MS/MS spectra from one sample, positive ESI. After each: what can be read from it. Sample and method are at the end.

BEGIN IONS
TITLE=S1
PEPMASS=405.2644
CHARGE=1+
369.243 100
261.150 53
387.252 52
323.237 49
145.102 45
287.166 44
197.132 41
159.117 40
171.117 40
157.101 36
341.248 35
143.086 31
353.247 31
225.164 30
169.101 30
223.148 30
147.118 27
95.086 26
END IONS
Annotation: Composition C24H37O5+; not identified further. Retention time: 291 s.
Peak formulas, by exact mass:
  95.086 = C7H11+
  143.086 = C11H11+
  145.102 = C11H13+
  157.101 = C12H13+
  159.117 = C12H15+
  169.101 = C13H13+
  171.117 = C13H15+
  197.132 = C15H17+
  225.164 = C17H21+
  261.150 = C16H21O3+
  287.166 = C18H23O3+
  323.237 = C23H31O+ (CH6O4 lost)
  341.248 = C23H33O2+ (CH2O2 + H2O lost)
  369.243 = C24H33O3+ (2 H2O lost)
Chance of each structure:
  CC(CCC(=O)O)C1CCC2C3C(=CC(=O)C12C)C1(C)CCC(O)CC1CC3O as [M+H]+, p=10%
  CC(CC(O)C(=O)O)C1CCC2C3C(=O)CC4CC(O)CCC4(C)C3CC(O)C12C as [M+H-H2O]+ (in silico), p=10%
  other, p=80%

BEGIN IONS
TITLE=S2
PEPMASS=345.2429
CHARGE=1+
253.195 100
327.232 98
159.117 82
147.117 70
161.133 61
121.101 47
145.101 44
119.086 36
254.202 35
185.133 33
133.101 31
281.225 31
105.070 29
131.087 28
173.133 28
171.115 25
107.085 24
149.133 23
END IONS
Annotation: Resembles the [M+H-H2O]+ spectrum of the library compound (CC1(C(=O)O)CCCC2(C)C1CCC13CC(CCC21)C1(CO)OC31, m/z 317.2111); the precursor differs by +C2H4. (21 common, 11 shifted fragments) That gives C22H33O3+. Treat the relationship as a lead only. Retention time: 299 s.
Peak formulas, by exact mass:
  105.070 = C8H9+
  107.085 = C8H11+
  119.086 = C9H11+
  121.101 = C9H13+
  133.101 = C10H13+
  145.101 = C11H13+
  147.117 = C11H15+
  149.133 = C11H17+
  159.117 = C12H15+
  161.133 = C12H17+
  173.133 = C13H17+
  185.133 = C14H17+
  253.195 = C19H25+ (C3H8O3 lost)
  327.232 = C22H31O2+ (H2O lost)

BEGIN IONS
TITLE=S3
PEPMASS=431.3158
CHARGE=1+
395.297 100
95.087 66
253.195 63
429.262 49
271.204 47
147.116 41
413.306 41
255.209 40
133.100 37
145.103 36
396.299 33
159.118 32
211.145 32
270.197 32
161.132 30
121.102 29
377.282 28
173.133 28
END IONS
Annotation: Composition C27H43O4+; not identified further. Retention time: 302 s.
Peak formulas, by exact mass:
  121.102 = C9H13+
  147.116 = C11H15+
  159.118 = C12H15+
  161.132 = C12H17+
  173.133 = C13H17+
  253.195 = C19H25+
  395.297 = C27H39O2+ (2 H2O lost)
  413.306 = C27H41O3+ (H2O lost)

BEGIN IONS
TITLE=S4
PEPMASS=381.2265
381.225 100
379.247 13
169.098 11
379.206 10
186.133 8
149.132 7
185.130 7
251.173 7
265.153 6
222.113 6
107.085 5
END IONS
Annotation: Not annotated. Retention time: 304 s.

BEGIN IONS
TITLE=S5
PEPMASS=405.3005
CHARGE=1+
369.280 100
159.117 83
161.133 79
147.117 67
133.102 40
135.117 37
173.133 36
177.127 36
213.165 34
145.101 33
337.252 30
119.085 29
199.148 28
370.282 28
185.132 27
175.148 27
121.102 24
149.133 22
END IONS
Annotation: Composition C25H41O4+; not identified further. Retention time: 365 s.
Peak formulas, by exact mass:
  119.085 = C9H11+
  121.102 = C9H13+
  133.102 = C10H13+
  135.117 = C10H15+
  145.101 = C11H13+
  147.117 = C11H15+
  149.133 = C11H17+
  159.117 = C12H15+
  161.133 = C12H17+
  173.133 = C13H17+
  175.148 = C13H19+
  199.148 = C15H19+
  213.165 = C16H21+
  337.252 = C24H33O+ (CH8O3 lost)
  369.280 = C25H37O2+ (2 H2O lost)

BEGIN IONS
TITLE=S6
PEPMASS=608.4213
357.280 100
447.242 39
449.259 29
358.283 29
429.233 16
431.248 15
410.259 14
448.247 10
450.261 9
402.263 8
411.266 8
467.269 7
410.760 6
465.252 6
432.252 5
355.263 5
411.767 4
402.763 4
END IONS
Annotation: No annotation. Retention time: 391 s.

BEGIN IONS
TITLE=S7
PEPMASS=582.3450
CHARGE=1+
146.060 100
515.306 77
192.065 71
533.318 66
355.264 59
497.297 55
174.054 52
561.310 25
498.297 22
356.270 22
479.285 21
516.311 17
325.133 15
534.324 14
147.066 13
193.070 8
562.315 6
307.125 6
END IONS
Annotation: C34H48NO7+; most likely C34H47NO7 as [M+H]+. No structure assigned. Retention time: 399 s.
Peak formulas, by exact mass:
  146.060 = C9H8NO+
  174.054 = C10H8NO2+
  192.065 = C10H10NO3+
  325.133 = C19H19NO4+•
  355.264 = C24H35O2+
  498.297 = C30H42O6+•
Chance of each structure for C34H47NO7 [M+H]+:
  CC(CCC(=O)O)C1CCC2C3C(O)CC4CC(OC(=O)CC5C(=O)Nc6ccccc65)CCC4(C)C3CC(O)C12C (in silico), p=22%
  other, p=78%

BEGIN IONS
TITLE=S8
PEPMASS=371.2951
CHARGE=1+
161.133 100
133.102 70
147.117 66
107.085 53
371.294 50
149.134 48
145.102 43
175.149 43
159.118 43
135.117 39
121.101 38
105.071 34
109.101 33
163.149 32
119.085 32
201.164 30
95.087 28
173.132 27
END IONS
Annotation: Composition C25H39O2+; not identified further. Retention time: 405 s.
Peak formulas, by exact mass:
  95.087 = C7H11+
  105.071 = C8H9+
  107.085 = C8H11+
  109.101 = C8H13+
  119.085 = C9H11+
  121.101 = C9H13+
  133.102 = C10H13+
  135.117 = C10H15+
  145.102 = C11H13+
  147.117 = C11H15+
  159.118 = C12H15+
  161.133 = C12H17+
  163.149 = C12H19+
  173.132 = C13H17+
  175.149 = C13H19+
  201.164 = C15H21+
  371.294 = C25H39O2+ precursor

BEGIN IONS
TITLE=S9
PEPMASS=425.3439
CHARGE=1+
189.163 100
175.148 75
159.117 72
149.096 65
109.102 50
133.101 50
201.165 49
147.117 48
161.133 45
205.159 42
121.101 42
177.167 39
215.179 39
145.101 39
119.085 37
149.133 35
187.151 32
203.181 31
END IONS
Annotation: Composition C29H45O2+; not identified further. Retention time: 422 s.
Peak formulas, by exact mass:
  109.102 = C8H13+
  119.085 = C9H11+
  121.101 = C9H13+
  133.101 = C10H13+
  145.101 = C11H13+
  147.117 = C11H15+
  149.096 = C10H13O+
  149.133 = C11H17+
  159.117 = C12H15+
  161.133 = C12H17+
  175.148 = C13H19+
  189.163 = C14H21+
  201.165 = C15H21+
  205.159 = C14H21O+
  215.179 = C16H23+

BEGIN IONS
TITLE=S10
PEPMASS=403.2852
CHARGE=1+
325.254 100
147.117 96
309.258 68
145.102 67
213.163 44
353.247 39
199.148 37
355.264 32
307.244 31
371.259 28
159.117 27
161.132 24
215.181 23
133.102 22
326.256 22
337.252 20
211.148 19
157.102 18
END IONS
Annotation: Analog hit: methyl (3alpha)-3-hydroxy-12-oxocholan-24-oate | COC(=O)CCC(C)C1CCC2C3CCC4CC(O)CCC4(C)C3CC(=O)C12C | [M+H]+ | delta -2.0157 | -H2. 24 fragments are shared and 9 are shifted. So [M+H]+ of C25H38O4. The formula is firmer than the structure. Retention time: 436 s.
Peak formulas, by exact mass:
  133.102 = C10H13+
  145.102 = C11H13+
  147.117 = C11H15+
  157.102 = C12H13+
  159.117 = C12H15+
  199.148 = C15H19+
  211.148 = C16H19+
  213.163 = C16H21+
  307.244 = C23H31+ (C2H8O4 lost)
  309.258 = C23H33+ (C2H6O4 lost)
  325.254 = C23H33O+ (C2H6O3 lost)
  337.252 = C24H33O+ (CH6O3 lost)
  353.247 = C24H33O2+ (CH6O2 lost)
  355.264 = C24H35O2+ (CH4O2 lost)
  371.259 = C24H35O3+ (CH4O lost)

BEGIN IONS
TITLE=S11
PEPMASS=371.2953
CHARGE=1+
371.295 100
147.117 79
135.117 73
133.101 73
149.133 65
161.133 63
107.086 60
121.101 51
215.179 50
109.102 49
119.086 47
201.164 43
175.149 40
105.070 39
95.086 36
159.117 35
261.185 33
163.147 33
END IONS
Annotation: Composition C25H39O2+; not identified further. Retention time: 454 s.
Peak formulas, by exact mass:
  95.086 = C7H11+
  105.070 = C8H9+
  107.086 = C8H11+
  109.102 = C8H13+
  119.086 = C9H11+
  121.101 = C9H13+
  133.101 = C10H13+
  135.117 = C10H15+
  147.117 = C11H15+
  149.133 = C11H17+
  159.117 = C12H15+
  161.133 = C12H17+
  175.149 = C13H19+
  201.164 = C15H21+
  215.179 = C16H23+
  261.185 = C17H25O2+
  371.295 = C25H39O2+ precursor

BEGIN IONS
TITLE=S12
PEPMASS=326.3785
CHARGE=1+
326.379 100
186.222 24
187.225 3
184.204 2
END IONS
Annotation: [M]+ of C22H48N: Didecyl-dimethylammonium, CCCCCCCCCC[N+](C)(C)CCCCCCCCCC, or an isomer much like it. Retention time: 477 s.
Peak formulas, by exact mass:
  186.222 = C12H28N+
  326.379 = C22H48N+ precursor
Chance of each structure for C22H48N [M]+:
  Didecyl-dimethylammonium, CCCCCCCCCC[N+](C)(C)CCCCCCCCCC, p=96%
  other, p=4%

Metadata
Source: Mus musculus
Instrument: maXis
Preparation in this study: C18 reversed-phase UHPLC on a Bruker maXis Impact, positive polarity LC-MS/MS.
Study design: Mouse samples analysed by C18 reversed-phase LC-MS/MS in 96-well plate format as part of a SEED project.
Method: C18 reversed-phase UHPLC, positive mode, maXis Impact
Data set: SEED - select analysis files
Keywords: SEED
